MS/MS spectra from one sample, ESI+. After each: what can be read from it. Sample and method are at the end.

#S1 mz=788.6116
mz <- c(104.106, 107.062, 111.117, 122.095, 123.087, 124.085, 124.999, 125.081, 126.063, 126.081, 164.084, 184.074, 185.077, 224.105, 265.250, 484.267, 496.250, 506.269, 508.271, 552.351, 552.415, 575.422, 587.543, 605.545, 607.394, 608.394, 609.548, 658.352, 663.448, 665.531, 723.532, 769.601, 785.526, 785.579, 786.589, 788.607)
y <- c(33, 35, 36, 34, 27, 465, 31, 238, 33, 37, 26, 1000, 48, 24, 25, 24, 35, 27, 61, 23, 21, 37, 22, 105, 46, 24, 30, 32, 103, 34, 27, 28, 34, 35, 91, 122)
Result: [M+H]+ of PC 36:1, C44H86NO8P. (p = 0.91). tR 782 s.

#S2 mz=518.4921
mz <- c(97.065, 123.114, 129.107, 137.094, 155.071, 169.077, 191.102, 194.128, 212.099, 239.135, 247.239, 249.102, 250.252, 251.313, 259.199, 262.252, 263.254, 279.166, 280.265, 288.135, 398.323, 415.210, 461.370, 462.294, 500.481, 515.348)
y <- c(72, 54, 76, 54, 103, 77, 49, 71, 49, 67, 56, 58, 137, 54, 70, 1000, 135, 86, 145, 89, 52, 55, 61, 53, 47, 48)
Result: Composition C34H64NO2+; not identified further. (p = 0.98). tR 685 s.

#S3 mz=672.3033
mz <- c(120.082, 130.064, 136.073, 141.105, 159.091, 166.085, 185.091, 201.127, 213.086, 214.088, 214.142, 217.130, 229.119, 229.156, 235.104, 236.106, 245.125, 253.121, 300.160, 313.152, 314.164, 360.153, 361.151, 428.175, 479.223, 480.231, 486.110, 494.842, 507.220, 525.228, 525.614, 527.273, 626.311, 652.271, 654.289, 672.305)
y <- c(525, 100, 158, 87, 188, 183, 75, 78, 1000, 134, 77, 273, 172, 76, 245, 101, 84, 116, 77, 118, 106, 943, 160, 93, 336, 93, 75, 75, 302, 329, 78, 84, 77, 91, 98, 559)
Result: Fragments: 525.228 C31H30FN4O3+, 120.082 C5H11FNO+. Formula only (level 4): C34H38FN9O5, [M+H]+. tR 273 s.

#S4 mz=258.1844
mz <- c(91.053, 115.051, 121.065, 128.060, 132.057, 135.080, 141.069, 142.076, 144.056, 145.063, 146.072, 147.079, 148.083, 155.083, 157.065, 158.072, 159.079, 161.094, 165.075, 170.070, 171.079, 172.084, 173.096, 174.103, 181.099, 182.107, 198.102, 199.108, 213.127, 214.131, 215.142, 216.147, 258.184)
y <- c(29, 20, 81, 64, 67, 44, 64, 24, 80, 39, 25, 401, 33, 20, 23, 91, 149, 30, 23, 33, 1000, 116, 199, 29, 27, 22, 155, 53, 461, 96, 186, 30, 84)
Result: Composition C17H24NO+; not identified further. Class: Morphinans. (p = 1.00). tR 259 s.

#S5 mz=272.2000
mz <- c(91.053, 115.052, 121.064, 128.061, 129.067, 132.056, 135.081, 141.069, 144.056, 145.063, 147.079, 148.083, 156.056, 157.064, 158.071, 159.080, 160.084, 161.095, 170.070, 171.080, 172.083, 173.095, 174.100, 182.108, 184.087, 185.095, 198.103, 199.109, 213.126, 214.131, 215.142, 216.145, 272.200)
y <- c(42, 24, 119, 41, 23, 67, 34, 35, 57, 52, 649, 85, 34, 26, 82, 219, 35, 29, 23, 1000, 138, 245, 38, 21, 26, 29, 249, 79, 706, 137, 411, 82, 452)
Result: Peaks explained: 215.142 C15H19O+, 213.126 C15H17O+, 171.080 C12H11O+, 147.079 C10H11O+. Composition C18H26NO+; not identified further. Class: Morphinans. (p = 1.00). tR 260 s.

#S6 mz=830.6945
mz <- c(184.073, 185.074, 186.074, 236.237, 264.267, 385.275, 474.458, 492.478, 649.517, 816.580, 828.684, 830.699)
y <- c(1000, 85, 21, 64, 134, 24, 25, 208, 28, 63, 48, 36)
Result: Level 3: PC O-40:1 | C48H96NO7P | [M+H]+. tR 577 s.

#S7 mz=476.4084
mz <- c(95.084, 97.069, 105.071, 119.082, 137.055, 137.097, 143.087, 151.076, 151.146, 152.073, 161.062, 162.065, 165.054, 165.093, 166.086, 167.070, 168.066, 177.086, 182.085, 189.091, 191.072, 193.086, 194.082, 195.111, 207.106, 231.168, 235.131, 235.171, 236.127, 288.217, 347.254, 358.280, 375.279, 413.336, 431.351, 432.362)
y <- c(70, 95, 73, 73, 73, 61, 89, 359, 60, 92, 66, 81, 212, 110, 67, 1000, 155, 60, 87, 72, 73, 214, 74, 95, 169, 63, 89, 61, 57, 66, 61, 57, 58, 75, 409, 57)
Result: Composition C30H54NO3+; not identified further. (p = 0.93). tR 659 s.

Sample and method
Sample origin: Homo sapiens
Instrument: maXis
Run details: material: sputum; extract: ethyl acetate and methanol; method: Bruker maXis Impact II, C18 reversed-phase LC-MS/MS; clinical group: cystic fibrosis
Study: Longitudinal CF Sputum Samples
Repository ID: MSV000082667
